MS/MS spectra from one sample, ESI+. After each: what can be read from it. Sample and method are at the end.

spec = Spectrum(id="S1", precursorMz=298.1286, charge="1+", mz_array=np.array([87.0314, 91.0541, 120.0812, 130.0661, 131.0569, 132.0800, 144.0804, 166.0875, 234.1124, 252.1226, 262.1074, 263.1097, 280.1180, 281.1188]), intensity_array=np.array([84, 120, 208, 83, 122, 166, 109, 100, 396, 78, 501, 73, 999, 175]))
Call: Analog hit: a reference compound | O=CC(NC(Cc1ccccc1)C(=O)O)C(O)C(O)C(O)CO | [M+H]+ | delta -30.0106 | -CH2O. (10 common, 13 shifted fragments) So [M+H]+ of C14H19NO6. The formula is firmer than the structure. Retention 0.5 min.

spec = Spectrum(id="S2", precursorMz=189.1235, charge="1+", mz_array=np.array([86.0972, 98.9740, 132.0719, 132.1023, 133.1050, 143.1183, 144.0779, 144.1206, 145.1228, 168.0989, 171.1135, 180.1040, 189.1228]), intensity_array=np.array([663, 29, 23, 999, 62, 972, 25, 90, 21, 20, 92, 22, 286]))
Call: Likely formula C8H16N2O3 ([M+H]+, ion C8H17N2O3+). Class: Carboxylic acids and derivatives. Estimated probability 0.95. Retention 0.5 min.
Candidates for C8H16N2O3 [M+H]+, with the chance of each: Gly-Ile, CCC(C)C(NC(=O)CN)C(=O)O 0.15; Gly-Leu, CC(C)CC(NC(=O)CN)C(=O)O 0.12; other 0.73

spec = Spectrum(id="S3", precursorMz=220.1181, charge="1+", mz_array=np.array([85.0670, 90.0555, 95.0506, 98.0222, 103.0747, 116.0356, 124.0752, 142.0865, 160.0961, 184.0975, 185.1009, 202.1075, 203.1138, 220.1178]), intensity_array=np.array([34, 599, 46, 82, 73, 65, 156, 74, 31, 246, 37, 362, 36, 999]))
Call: Level 3: C9H17NO5 | [M+H]+ | pantothenic acid or isomer | CC(C)(CO)C(O)C(=O)NCCC(=O)O. Retention 0.5 min.

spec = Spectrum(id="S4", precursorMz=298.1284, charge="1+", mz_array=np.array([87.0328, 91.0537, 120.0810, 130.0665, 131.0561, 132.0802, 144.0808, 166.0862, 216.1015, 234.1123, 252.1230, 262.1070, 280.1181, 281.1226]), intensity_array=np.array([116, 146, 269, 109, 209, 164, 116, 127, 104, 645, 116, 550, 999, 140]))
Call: Fragment formulas: 280.1181 C14H18NO5+, 234.1123 C13H16NO3+. Likely formula C14H19NO6 ([M+H]+, ion C14H20NO6+). Estimated probability 0.96. Retention 0.5 min.
Candidates for C14H19NO6 [M+H]+, with the chance of each: O=C(O)C(Cc1ccccc1)NCC1(O)OCC(O)C1O 0.24; O=C(O)C(Cc1ccccc1)NCC(=O)C(O)C(O)CO 0.19; other 0.57

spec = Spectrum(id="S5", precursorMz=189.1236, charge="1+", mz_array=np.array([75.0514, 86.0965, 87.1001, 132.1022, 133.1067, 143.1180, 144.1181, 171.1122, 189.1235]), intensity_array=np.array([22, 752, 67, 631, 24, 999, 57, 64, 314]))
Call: Likely formula C8H16N2O3 ([M+H]+, ion C8H17N2O3+). Class: Carboxylic acids and derivatives. Estimated probability 0.96. Retention 0.5 min.
Candidates for C8H16N2O3 [M+H]+, with the chance of each: Gly-Ile, CCC(C)C(NC(=O)CN)C(=O)O 0.15; Gly-Leu, CC(C)CC(NC(=O)CN)C(=O)O 0.12; other 0.73

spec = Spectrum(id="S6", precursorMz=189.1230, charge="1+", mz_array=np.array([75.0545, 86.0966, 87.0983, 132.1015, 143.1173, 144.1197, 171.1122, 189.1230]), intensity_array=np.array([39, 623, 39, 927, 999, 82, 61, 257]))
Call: Main product ions: 143.1173 C7H15N2O+, 132.1015 C6H14NO2+, 86.0966 C5H12N+. Likely formula C8H16N2O3 ([M+H]+, ion C8H17N2O3+). Class: Carboxylic acids and derivatives. Estimated probability 0.96. Retention 0.6 min.
Candidates for C8H16N2O3 [M+H]+, with the chance of each: Gly-Ile, CCC(C)C(NC(=O)CN)C(=O)O 0.15; Gly-Leu, CC(C)CC(NC(=O)CN)C(=O)O 0.12; other 0.73

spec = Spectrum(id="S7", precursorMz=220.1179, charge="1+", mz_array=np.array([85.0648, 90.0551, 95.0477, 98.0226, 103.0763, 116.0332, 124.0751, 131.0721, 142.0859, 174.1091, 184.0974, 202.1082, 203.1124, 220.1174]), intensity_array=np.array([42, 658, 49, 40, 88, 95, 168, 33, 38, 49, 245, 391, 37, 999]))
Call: The precursor loses H2O (water) to 202.1082, H4O2 (two waters) to 184.0974. pantothenic acid, C9H17NO5, [M+H]+, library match (level 2). SMILES CC(C)(CO)C(O)C(=O)NCCC(=O)O. Retention 0.6 min.

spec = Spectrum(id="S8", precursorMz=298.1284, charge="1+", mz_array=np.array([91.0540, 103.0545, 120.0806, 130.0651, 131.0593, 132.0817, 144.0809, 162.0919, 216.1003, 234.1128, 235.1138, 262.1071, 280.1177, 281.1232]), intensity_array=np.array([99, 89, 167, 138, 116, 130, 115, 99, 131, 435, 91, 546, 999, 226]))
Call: Level 3: related to the [M+H]+ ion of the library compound, O=CC(NC(Cc1ccccc1)C(=O)O)C(O)C(O)C(O)CO, with -CH2O (-30.0106 Da). (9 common, 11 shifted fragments) Ion C14H20NO6+, neutral C14H19NO6. The scaffold is a hypothesis. Retention 0.6 min.

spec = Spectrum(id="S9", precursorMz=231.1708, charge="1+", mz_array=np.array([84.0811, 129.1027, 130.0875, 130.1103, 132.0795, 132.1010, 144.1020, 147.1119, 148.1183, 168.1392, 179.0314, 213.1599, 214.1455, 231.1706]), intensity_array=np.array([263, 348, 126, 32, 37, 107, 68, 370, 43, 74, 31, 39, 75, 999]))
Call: Likely formula C11H22N2O3 ([M+H]+, ion C11H23N2O3+). Class: Carboxylic acids and derivatives. Estimated probability 0.91. Retention 0.6 min.
Candidates for C11H22N2O3 [M+H]+, with the chance of each: 2-amino-6-(pentanoylamino)hexanoic acid, CCCCC(=O)NCCCCC(N)C(=O)O (in silico) 0.12; 6-amino-2-(2-methylbutanoylamino)hexanoic acid, CCC(C)C(=O)NC(CCCCN)C(=O)O 0.04; Lys-C5:0, CCCCC(=O)NC(CCCCN)C(=O)O (in silico) 0.04; other 0.80

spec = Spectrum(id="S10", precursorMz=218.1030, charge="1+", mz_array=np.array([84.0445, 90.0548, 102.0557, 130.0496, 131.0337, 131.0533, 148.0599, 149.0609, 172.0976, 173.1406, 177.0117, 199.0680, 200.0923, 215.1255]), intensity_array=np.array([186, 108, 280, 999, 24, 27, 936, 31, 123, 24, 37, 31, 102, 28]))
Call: Peaks explained: 148.0599 C5H10NO4+, 130.0496 C5H8NO3+, 102.0557 C4H8NO2+. Likely formula C9H15NO5 ([M+H]+, ion C9H16NO5+). Class: Carboxylic acids and derivatives. Estimated probability 0.95. Retention 0.6 min.
Candidates for C9H15NO5 [M+H]+, with the chance of each: 2-(butanoylamino)pentanedioic acid, CCCC(=O)NC(CCC(=O)O)C(=O)O 0.42; other 0.58

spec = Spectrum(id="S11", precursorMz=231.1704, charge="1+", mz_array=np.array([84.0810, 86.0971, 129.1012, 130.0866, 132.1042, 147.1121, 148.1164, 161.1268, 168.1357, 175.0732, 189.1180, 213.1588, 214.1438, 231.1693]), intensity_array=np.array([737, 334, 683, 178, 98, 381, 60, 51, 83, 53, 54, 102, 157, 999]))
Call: Likely formula C11H22N2O3 ([M+H]+, ion C11H23N2O3+). Estimated probability 0.91. Retention 0.6 min.
Candidates for C11H22N2O3 [M+H]+, with the chance of each: 6-amino-2-(3-methylbutanoylamino)hexanoic acid, CC(C)CC(=O)NC(CCCCN)C(=O)O 0.12; Lys-C5:0, CCCCC(=O)NC(CCCCN)C(=O)O (in silico) 0.12; 2-amino-6-(pentanoylamino)hexanoic acid, CCCCC(=O)NCCCCC(N)C(=O)O (in silico) 0.03; other 0.73

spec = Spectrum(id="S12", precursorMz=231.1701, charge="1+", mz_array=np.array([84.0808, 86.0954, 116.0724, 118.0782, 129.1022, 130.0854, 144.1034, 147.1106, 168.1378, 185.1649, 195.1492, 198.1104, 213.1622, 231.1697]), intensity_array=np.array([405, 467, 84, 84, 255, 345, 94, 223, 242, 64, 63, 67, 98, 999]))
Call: Likely formula C11H22N2O3 ([M+H]+, ion C11H23N2O3+). Class: Carboxylic acids and derivatives. Estimated probability 0.94. Retention 0.7 min.
Candidates for C11H22N2O3 [M+H]+, with the chance of each: 2-amino-6-(pentanoylamino)hexanoic acid, CCCCC(=O)NCCCCC(N)C(=O)O (in silico) 0.09; 6-amino-2-(2-methylbutanoylamino)hexanoic acid, CCC(C)C(=O)NC(CCCCN)C(=O)O 0.07; 2-amino-6-(2-methylbutanoylamino)hexanoic acid, CCC(C)C(=O)NCCCCC(N)C(=O)O (in silico) 0.03; Lys-C5:0, CCCCC(=O)NC(CCCCN)C(=O)O (in silico) 0.03; other 0.78

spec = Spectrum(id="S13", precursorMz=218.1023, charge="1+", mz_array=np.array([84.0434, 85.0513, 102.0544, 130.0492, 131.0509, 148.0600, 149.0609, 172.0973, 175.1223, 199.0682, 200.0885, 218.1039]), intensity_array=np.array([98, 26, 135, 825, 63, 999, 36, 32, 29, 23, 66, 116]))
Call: Likely formula C9H15NO5 ([M+H]+, ion C9H16NO5+). Estimated probability 0.97. Retention 0.7 min.
Candidates for C9H15NO5 [M+H]+, with the chance of each: 2-(butanoylamino)pentanedioic acid, CCCC(=O)NC(CCC(=O)O)C(=O)O 0.15; 2-(2-methylpropanoylamino)pentanedioic acid, CC(C)C(=O)NC(CCC(=O)O)C(=O)O (in silico) 0.05; other 0.80

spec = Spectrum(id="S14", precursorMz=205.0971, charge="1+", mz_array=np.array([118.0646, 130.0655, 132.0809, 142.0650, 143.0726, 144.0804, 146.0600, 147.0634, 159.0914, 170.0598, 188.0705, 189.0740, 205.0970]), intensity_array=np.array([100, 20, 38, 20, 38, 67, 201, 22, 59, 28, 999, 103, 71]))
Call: [M+H]+ of Tryptophan (C11H12N2O2); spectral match. NC(Cc1c[nH]c2ccccc12)C(=O)O Ambiguous: O=C(O)CNCc1c[nH]c2ccccc12 fits too. Retention 0.8 min.

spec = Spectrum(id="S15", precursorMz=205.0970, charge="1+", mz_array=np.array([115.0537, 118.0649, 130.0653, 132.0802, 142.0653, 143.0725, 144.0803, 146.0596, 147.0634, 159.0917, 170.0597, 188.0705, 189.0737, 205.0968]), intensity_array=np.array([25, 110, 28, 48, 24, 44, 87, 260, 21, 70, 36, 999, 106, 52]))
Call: Tryptophan, C11H12N2O2, [M+H]+, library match (level 2). SMILES NC(Cc1c[nH]c2ccccc12)C(=O)O Could also be O=C(O)CNCc1c[nH]c2ccccc12. Retention 0.8 min.

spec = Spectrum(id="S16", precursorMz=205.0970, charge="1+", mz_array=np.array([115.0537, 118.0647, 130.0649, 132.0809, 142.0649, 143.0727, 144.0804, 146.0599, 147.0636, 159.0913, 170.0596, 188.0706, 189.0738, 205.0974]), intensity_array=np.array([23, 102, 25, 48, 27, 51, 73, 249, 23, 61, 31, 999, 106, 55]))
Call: Neutral losses: H3N (ammonia) to 188.0706. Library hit: Tryptophan; C11H12N2O2; [M+H]+; NC(Cc1c[nH]c2ccccc12)C(=O)O. Alternative with the same formula: O=C(O)CNCc1c[nH]c2ccccc12. (Organoheterocyclic compounds / Indoles and derivatives). Retention 0.8 min.

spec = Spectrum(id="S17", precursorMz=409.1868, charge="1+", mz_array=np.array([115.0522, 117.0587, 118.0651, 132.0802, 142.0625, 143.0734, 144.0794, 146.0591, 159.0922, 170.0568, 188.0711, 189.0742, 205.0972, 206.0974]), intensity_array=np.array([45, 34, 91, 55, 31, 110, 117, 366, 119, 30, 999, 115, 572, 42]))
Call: Peaks explained: 205.0972 C11H13N2O2+, 188.0711 C11H10NO2+, 159.0922 C10H11N2+, 118.0651 C8H8N+. Ion formula C22H25N4O4+; adduct and structure open. Class: Indoles and derivatives. Estimated probability 0.99. Retention 0.8 min.

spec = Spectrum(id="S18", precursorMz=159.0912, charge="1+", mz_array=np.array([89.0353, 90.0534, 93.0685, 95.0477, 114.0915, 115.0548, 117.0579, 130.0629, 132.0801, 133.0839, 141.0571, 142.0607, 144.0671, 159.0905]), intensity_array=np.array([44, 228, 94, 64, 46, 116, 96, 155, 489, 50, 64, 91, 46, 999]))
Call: Assigned ions: 132.0801 C9H10N+, 115.0548 C9H7+. Likely formula C10H10N2 ([M+H]+, ion C10H11N2+). Estimated probability 0.90. Retention 0.8 min.
Candidates for C10H10N2 [M+H]+, with the chance of each: 1,5-Naphthalenediamine, Nc1cccc2c(N)cccc12 0.34; other 0.66

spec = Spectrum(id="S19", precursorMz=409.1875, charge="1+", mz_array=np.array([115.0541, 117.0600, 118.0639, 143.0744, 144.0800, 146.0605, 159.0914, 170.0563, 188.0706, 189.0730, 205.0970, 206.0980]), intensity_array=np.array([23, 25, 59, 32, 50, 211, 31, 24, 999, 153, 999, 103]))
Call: Fragments: 205.0970 C11H13N2O2+, 188.0706 C11H10NO2+, 146.0605 C9H8NO+. Ion formula C22H25N4O4+; adduct and structure open. Class: Indoles and derivatives. Estimated probability 0.99. Retention 0.9 min.

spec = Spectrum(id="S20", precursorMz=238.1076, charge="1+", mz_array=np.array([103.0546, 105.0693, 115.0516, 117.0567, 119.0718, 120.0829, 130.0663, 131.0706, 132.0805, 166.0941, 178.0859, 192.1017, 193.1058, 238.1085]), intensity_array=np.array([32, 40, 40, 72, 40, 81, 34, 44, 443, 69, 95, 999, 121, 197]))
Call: Peaks explained: 192.1017 C11H14NO2+, 178.0859 C10H12NO2+, 132.0805 C9H10N+, 131.0706 C6H11O3+. Likely formula C12H15NO4 ([M+H]+, ion C12H16NO4+). Class: Carboxylic acids and derivatives. Estimated probability 0.94. Retention 0.9 min.
Candidates for C12H15NO4 [M+H]+, with the chance of each: 2-(2-carboxyethylamino)-3-phenylpropanoic acid, O=C(O)CCNC(Cc1ccccc1)C(=O)O (in silico) 0.20; 2-(2-phenylethylamino)butanedioic acid, O=C(O)CC(NCCc1ccccc1)C(=O)O 0.03; other 0.77

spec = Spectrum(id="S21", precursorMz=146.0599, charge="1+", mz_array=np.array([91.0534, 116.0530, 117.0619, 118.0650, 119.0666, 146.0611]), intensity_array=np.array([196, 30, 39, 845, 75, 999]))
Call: Fragments: 118.0650 C8H8N+, 91.0534 C7H7+. Ion formula C9H8NO+; adduct and structure open. May be an in-source fragment. Estimated probability 1.00. Retention 0.9 min.

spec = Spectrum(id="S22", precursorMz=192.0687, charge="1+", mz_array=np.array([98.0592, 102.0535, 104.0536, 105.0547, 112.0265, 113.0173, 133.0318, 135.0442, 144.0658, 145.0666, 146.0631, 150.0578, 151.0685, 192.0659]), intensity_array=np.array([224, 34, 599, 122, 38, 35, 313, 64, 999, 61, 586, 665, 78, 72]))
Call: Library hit: N-acetyl-dl-methionine; C7H13NO3S; [M+H]+; CSCCC(NC(C)=O)C(=O)O. Alternative with the same formula: CCCC(=O)NC(CS)C(=O)O. (Carboxylic acids and derivatives). Retention 1.0 min.

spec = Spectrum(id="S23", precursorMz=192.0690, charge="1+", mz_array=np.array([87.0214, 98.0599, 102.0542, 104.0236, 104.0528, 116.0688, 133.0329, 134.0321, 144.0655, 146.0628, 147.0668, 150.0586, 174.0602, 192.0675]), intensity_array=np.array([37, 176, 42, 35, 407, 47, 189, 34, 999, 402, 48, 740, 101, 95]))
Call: Main product ions: 150.0586 C5H12NO2S+, 146.0628 C6H12NOS+, 144.0655 C6H10NO3+, 104.0528 C4H10NS+. C7H13NO3S, seen as [M+H]+. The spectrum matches N-acetyl-dl-methionine, CSCCC(NC(C)=O)C(=O)O (MSI level 2). Could also be CCCC(=O)NC(CS)C(=O)O. (Organic acids and derivatives / Carboxylic acids and derivatives). Retention 1.0 min.

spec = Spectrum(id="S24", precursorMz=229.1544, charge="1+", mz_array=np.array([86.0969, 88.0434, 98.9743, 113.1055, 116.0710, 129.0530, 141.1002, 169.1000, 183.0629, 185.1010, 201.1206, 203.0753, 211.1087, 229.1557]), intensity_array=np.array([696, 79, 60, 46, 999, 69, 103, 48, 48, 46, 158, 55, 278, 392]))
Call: Assigned ions: 116.0710 C5H10NO2+, 86.0969 C5H12N+. Likely formula C11H20N2O3 ([M+H]+, ion C11H21N2O3+). Class: Carboxylic acids and derivatives. Estimated probability 0.96. Retention 1.1 min.
Candidates for C11H20N2O3 [M+H]+, with the chance of each: H-Ile-Pro-OH, CCC(C)C(N)C(=O)N1CCCC1C(=O)O 0.10; Leucylproline, CC(C)CC(N)C(=O)N1CCCC1C(=O)O 0.08; other 0.82

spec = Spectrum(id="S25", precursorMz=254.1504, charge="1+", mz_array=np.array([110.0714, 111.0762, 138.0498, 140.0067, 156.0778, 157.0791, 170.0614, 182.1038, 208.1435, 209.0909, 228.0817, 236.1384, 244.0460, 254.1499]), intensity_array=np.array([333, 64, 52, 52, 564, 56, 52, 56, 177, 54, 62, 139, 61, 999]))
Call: Likely formula C12H19N3O3 ([M+H]+, ion C12H20N3O3+). Class: Carboxylic acids and derivatives. Estimated probability 0.94. Retention 1.2 min.
Candidates for C12H19N3O3 [M+H]+, with the chance of each: CC(C)CCC(=O)NC(Cc1cnc[nH]1)C(=O)O (in silico) 0.12; 2-(hexanoylamino)-3-(1H-imidazol-5-yl)propanoic acid, CCCCCC(=O)NC(Cc1cnc[nH]1)C(=O)O 0.08; His-C6:0, CCCCCC(=O)NC(Cc1ncc[nH]1)C(=O)O 0.06; CC(C)C(C)C(=O)NC(Cc1cnc[nH]1)C(=O)O 0.04; other 0.70

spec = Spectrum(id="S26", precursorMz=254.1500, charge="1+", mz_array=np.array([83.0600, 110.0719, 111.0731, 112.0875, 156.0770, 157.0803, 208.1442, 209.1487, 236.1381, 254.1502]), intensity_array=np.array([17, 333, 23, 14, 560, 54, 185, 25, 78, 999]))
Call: Assigned ions: 156.0770 C6H10N3O2+, 110.0719 C5H8N3+. [M+H]+ of C12H19N3O3: 2-(hexanoylamino)-3-(1H-imidazol-5-yl)propanoic acid, CCCCCC(=O)NC(Cc1cnc[nH]1)C(=O)O, or an isomer much like it. Class: Carboxylic acids and derivatives. Estimated probability 0.91. Retention 1.2 min.
Candidates for C12H19N3O3 [M+H]+, with the chance of each: 2-(hexanoylamino)-3-(1H-imidazol-5-yl)propanoic acid, CCCCCC(=O)NC(Cc1cnc[nH]1)C(=O)O 0.37; His-C6:0, CCCCCC(=O)NC(Cc1ncc[nH]1)C(=O)O 0.04; other 0.59

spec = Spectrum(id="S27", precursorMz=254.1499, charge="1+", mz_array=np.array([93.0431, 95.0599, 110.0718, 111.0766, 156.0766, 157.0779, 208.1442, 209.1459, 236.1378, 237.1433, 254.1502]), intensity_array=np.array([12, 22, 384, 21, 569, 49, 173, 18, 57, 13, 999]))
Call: Assigned ions: 156.0766 C6H10N3O2+, 110.0718 C5H8N3+. [M+H]+ of C12H19N3O3: 2-(hexanoylamino)-3-(1H-imidazol-5-yl)propanoic acid, CCCCCC(=O)NC(Cc1cnc[nH]1)C(=O)O, or an isomer much like it. Class: Carboxylic acids and derivatives. Estimated probability 0.91. Retention 1.2 min.
Candidates for C12H19N3O3 [M+H]+, with the chance of each: 2-(hexanoylamino)-3-(1H-imidazol-5-yl)propanoic acid, CCCCCC(=O)NC(Cc1cnc[nH]1)C(=O)O 0.37; His-C6:0, CCCCCC(=O)NC(Cc1ncc[nH]1)C(=O)O 0.04; other 0.59

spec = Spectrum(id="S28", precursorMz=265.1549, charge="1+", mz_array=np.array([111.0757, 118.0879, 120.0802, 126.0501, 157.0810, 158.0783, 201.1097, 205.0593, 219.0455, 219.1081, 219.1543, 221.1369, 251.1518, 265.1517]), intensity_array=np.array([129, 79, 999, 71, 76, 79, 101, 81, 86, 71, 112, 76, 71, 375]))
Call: Ion formula C14H21N2O3+; adduct and structure open. Class: Carboxylic acids and derivatives. Estimated probability 0.95. Retention 1.4 min.
Candidates for C14H20N2O3 [M+H]+, with the chance of each: Phenylalanylvaline, CC(C)C(NC(=O)C(N)Cc1ccccc1)C(=O)O 0.16; other 0.84

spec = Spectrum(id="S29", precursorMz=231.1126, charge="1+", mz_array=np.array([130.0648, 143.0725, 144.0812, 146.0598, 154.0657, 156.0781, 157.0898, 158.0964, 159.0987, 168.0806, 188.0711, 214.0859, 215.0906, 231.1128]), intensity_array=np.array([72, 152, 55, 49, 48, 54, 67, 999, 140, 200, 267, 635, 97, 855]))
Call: Putatively Tetrahydroharman-3-carboxylic acid (C13H14N2O2, [M+H]+): C1(C(=O)O)Cc2c([nH]c3ccccc23)C(C)N1. Belongs to Alkaloids and derivatives > Harmala alkaloids. Retention 1.7 min.

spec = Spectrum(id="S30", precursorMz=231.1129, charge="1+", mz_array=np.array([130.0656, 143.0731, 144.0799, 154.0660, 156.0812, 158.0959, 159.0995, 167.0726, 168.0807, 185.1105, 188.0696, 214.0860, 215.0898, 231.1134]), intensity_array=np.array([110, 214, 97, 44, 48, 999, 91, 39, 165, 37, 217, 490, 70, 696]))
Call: The precursor loses H3N (ammonia) to 214.0860. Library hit: Tetrahydroharman-3-carboxylic acid; C13H14N2O2; [M+H]+; CC1NC(C(=O)O)Cc2c1[nH]c1ccccc21. Retention 1.7 min.

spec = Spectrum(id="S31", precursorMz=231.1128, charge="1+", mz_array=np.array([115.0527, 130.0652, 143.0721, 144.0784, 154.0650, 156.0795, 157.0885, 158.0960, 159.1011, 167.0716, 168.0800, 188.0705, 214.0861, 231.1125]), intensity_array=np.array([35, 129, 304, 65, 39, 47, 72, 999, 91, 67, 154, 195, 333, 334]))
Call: Fragments: 214.0861 C13H12NO2+, 188.0705 C11H10NO2+, 168.0800 C12H10N+, 158.0960 C11H12N+, 154.0650 C11H8N+, 130.0652 C9H8N+. Neutral formula C13H14N2O2 ([M+H]+); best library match Tetrahydroharman-3-carboxylic acid, SMILES OC(=O)C1Cc2c([nH]c3ccccc23)C(C)N1. Compound class: Harmala alkaloids. Retention 1.7 min.

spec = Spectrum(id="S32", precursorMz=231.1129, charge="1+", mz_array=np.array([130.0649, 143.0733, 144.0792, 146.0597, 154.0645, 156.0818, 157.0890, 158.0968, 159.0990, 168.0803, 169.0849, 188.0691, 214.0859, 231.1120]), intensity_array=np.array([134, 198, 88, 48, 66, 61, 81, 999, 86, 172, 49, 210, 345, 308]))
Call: Neutral formula C13H14N2O2 ([M+H]+); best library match Tetrahydroharman-3-carboxylic acid, SMILES CC1NC(C(=O)O)Cc2c1[nH]c1ccccc21. Retention 1.7 min.

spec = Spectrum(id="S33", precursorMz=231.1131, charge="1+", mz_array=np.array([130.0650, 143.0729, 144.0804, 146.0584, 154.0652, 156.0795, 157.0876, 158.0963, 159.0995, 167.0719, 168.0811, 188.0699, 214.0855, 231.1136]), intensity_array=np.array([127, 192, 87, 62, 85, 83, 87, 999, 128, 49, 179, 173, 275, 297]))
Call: Putatively Tetrahydroharman-3-carboxylic acid (C13H14N2O2, [M+H]+): c1ccc2c3c([nH]c2c1)C(C)NC(C(=O)O)C3. Compound class: Alkaloids and derivatives / Harmala alkaloids. Retention 1.7 min.

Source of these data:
Source: Homo sapiens
Acquired on: maXis
Clinical group: healthy
Method: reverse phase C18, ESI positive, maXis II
Extract: methanol-water (1:1)
Material: feces
Title: twin study
